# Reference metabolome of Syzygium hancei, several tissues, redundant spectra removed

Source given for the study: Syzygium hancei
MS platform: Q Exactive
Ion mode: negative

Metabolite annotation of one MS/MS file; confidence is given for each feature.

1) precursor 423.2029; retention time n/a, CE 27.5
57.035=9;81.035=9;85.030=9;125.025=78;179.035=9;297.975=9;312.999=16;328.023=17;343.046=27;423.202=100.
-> Assigned ions: 179.035 C9H7O4-, 125.025 C6H5O3-. C22H31O8-; most likely C22H32O8 as [M-H]-. No structure assigned.

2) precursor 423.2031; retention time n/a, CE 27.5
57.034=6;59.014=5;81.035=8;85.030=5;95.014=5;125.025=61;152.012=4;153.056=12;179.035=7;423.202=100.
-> Fragment formulas: 153.056 C8H9O3-, 125.025 C6H5O3-, 81.035 C5H5O-. C22H31O8-; most likely C22H32O8 as [M-H]-. No structure assigned.

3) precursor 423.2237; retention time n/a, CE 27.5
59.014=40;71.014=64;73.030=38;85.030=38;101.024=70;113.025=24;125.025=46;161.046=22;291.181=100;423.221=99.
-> Fragment formulas: 291.181 C14H27O6-, 125.025 C6H5O3-, 101.024 C4H5O3-, 71.014 C3H3O2-. Level 3: related to the [M-H]- ion of 1-Octen-3-yl primeveroside, C=CC(CCCCC)OC1OC(COC2OCC(O)C(O)C2O)C(O)C(O)C1O, with +H2 (+2.0157 Da). Likely C19H36O10, observed as [M-H]-. Treat the relationship as a lead only.

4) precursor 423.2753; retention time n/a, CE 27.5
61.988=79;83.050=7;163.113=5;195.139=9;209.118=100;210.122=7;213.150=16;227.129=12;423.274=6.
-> Composition C24H39O6-; not identified further.

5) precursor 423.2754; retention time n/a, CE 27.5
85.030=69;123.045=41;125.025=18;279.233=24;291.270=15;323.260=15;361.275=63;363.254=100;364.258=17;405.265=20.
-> Fragments: 363.254 C22H35O4-, 361.275 C23H37O3-, 123.045 C7H7O2-, 85.030 C4H5O2-. Composition C24H39O6-; not identified further.

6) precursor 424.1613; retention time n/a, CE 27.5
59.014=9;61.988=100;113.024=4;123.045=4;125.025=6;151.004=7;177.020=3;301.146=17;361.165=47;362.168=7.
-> Peaks explained: 301.146 C18H21O4-, 59.014 C2H3O2-. Best ion formula, uncertain: C20H26NO9-.

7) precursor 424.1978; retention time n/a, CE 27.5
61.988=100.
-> Composition C21H30NO8-; not identified further.

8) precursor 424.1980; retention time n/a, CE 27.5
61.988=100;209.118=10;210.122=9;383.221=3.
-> The ion is best explained as C21H30NO8-.

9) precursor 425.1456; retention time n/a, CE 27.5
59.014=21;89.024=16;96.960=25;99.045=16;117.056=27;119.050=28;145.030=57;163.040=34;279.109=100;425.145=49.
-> Assigned ions: 279.109 C11H19O8-, 145.030 C9H5O2-. Composition C20H25O10-; not identified further. Class: Fatty Acyls.

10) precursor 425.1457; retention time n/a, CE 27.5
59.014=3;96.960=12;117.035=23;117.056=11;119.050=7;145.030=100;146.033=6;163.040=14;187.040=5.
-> Fragments: 145.030 C9H5O2-, 117.035 C8H5O-. C20H25O10-; most likely C20H26O10 as [M-H]-. No structure assigned.

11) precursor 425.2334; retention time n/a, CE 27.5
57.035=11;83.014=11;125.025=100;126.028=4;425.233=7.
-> Fragment formulas: 125.025 C6H5O3-, 83.014 C4H3O2-. C26H33O5-; most likely C26H34O5 as [M-H]-. No structure assigned.
Ranked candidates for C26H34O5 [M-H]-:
- CCC=CCC=CCC=CCC=CCCCCC1(O)CC(=O)c2c(O)cc(O)cc2O1 (in silico) 0.14
- CCC=CCC(O)C=CC=CCC=CCC=CCCCC(=O)c1c(O)cc(O)cc1O 0.04
- none of these 0.82

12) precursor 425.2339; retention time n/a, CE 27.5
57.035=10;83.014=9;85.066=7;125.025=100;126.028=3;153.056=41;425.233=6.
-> Fragment formulas: 153.056 C8H9O3-, 125.025 C6H5O3-, 83.014 C4H3O2-, 57.035 C3H5O-. C26H33O5-; most likely C26H34O5 as [M-H]-. No structure assigned.
Ranked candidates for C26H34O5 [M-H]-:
- CCC=CCC=CCC=CCC=CCCCCC1(O)CC(=O)c2c(O)cc(O)cc2O1 (in silico) 0.14
- CCC=CCC(O)C=CC=CCC=CCC=CCCCC(=O)c1c(O)cc(O)cc1O 0.04
- none of these 0.82

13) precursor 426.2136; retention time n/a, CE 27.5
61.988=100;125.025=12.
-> Best ion formula, uncertain: C21H32NO8-.

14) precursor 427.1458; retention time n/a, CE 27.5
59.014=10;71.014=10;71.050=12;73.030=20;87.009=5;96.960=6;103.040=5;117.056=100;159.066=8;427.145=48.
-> Peaks explained: 117.056 C5H9O3-, 73.030 C3H5O2-, 71.050 C4H7O-. Composition C16H27O13-; not identified further.

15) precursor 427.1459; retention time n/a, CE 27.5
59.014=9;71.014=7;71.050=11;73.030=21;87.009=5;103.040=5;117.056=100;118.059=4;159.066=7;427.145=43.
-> Fragment formulas: 117.056 C5H9O3-, 73.030 C3H5O2-, 71.050 C4H7O-, 59.014 C2H3O2-. Composition C16H27O13-; not identified further.

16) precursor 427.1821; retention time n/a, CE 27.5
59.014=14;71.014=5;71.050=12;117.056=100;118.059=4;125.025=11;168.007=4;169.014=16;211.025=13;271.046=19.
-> Best ion formula, uncertain: C17H31O12-.

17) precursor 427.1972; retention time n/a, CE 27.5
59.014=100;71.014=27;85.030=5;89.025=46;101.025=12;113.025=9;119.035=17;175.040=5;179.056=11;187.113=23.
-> Main product ions: 187.113 C13H15O-, 89.025 C3H5O3-, 71.014 C3H3O2-, 59.014 C2H3O2-. Composition C21H31O9-; not identified further.

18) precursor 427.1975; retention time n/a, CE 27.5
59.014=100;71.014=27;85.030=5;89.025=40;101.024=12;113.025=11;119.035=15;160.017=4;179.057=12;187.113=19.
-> Assigned ions: 89.025 C3H5O3-, 59.014 C2H3O2-. Composition C21H31O9-; not identified further.

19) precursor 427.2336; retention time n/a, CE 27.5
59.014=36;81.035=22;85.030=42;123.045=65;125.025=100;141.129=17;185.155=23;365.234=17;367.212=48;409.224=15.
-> Assigned ions: 367.212 C20H31O6-, 125.025 C6H5O3-, 123.045 C7H7O2-. Composition C22H35O8-; not identified further.

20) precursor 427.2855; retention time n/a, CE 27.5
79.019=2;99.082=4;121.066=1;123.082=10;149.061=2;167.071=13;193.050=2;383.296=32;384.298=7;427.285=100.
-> Peaks explained: 383.296 C26H39O2-, 167.071 C9H11O3-. C27H39O4-; most likely C27H40O4 as [M-H]-. No structure assigned.

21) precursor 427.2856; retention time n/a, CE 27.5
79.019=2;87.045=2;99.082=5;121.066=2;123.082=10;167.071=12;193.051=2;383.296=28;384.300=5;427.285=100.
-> Assigned ions: 383.296 C26H39O2-, 193.051 C10H9O4-, 167.071 C9H11O3-, 123.082 C8H11O-, 99.082 C6H11O-, 79.019 C5H3O-. C27H39O4-; most likely C27H40O4 as [M-H]-. No structure assigned.

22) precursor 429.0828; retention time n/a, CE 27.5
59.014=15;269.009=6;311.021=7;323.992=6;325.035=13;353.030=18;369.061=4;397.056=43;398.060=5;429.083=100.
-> Fragments: 397.056 C20H13O9-, 59.014 C2H3O2-. C21H17O10-; most likely C21H18O10 as [M-H]-. No structure assigned.

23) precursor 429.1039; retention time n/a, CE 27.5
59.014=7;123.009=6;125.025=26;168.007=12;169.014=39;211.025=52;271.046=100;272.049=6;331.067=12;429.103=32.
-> Assigned ions: 271.046 C11H11O8-, 211.025 C9H7O6-. C18H21O12-; most likely C18H22O12 as [M-H]-. No structure assigned.

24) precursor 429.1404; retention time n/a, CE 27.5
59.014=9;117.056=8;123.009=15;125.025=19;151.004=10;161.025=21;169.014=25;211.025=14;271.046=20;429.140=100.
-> Peaks explained: 169.014 C7H5O5-, 161.025 C9H5O3-. Composition C19H25O11-; not identified further.

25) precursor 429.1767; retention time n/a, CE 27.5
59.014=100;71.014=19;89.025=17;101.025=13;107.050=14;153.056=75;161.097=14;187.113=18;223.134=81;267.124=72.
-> Fragment formulas: 223.134 C13H19O3-, 153.056 C8H9O3-, 59.014 C2H3O2-. C20H29O10-; most likely C20H30O10 as [M-H]-. No structure assigned.

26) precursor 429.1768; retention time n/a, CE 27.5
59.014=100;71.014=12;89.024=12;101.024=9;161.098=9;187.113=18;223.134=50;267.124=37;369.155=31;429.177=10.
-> Assigned ions: 369.155 C18H25O8-, 267.124 C14H19O5-, 223.134 C13H19O3-, 187.113 C13H15O-, 71.014 C3H3O2-, 59.014 C2H3O2-. Composition C20H29O10-; not identified further.

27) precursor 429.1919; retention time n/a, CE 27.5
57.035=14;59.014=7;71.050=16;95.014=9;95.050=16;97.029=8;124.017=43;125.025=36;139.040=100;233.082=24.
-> Peaks explained: 233.082 C13H13O4-, 139.040 C7H7O3-, 125.025 C6H5O3-. Best ion formula, uncertain: C24H29O7-.

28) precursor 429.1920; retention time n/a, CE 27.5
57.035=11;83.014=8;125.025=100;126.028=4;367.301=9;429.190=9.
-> Peaks explained: 125.025 C6H5O3-, 83.014 C4H3O2-, 57.035 C3H5O-. Best ion formula, uncertain: C24H29O7-.

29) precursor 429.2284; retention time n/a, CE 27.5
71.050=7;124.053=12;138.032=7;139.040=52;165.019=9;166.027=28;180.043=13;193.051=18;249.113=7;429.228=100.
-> Main product ions: 193.051 C10H9O4-, 165.019 C8H5O4-, 139.040 C7H7O3-. C25H33O6-; most likely C25H34O6 as [M-H]-. No structure assigned.

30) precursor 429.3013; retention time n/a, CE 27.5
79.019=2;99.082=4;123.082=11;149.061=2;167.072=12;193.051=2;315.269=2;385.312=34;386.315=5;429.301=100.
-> Peaks explained: 385.312 C26H41O2-, 167.072 C9H11O3-. C27H41O4-; most likely C27H42O4 as [M-H]-. No structure assigned.

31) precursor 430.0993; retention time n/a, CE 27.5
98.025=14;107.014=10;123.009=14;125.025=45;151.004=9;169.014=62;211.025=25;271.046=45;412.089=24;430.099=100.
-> Fragments: 271.046 C11H11O8-, 211.025 C9H7O6-, 169.014 C7H5O5-, 125.025 C6H5O3-. C17H20NO12-; most likely C17H21NO12 as [M-H]-. No structure assigned.
Ranked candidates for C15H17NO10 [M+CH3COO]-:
- N#CCOC1OC(COC(=O)c2cc(O)c(O)c(O)c2)C(O)C(O)C1O 0.18
- none of these 0.82

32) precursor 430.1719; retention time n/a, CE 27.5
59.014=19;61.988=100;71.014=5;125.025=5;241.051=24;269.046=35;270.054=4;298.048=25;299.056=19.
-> Unassigned.

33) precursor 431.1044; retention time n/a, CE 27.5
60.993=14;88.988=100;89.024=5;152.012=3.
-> Fragment formulas: 89.024 C3H5O3-, 88.988 C2HO4-, 60.993 CHO3-. The ion is best explained as C14H23O15-.

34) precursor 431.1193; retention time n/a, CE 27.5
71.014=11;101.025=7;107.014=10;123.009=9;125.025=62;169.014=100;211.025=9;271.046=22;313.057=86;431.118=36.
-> Fragments: 313.057 C13H13O9-, 169.014 C7H5O5-. C18H23O12-; most likely C18H24O12 as [M-H]-. No structure assigned.

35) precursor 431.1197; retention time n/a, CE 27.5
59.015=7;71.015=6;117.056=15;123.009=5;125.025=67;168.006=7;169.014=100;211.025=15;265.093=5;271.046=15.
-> C18H23O12-; most likely C18H24O12 as [M-H]-. No structure assigned.

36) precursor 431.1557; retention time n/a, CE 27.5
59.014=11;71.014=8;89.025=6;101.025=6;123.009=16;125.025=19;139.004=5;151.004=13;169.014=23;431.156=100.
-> Assigned ions: 169.014 C7H5O5-, 125.025 C6H5O3-, 71.014 C3H3O2-, 59.014 C2H3O2-. C19H27O11-; most likely C19H28O11 as [M-H]-. No structure assigned.

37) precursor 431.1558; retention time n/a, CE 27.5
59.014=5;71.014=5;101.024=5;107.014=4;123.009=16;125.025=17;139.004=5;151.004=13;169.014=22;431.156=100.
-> Fragment formulas: 169.014 C7H5O5-, 125.025 C6H5O3-, 101.024 C4H5O3-, 71.014 C3H3O2-, 59.014 C2H3O2-. C19H27O11-; most likely C19H28O11 as [M-H]-. No structure assigned.

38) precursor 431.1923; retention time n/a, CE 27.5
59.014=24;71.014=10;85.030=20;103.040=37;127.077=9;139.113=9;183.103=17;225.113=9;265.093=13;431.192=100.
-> Fragment formulas: 183.103 C10H15O3-, 103.040 C4H7O3-, 85.030 C4H5O2-, 59.014 C2H3O2-. C20H31O10-; most likely C20H32O10 as [M-H]-. No structure assigned.
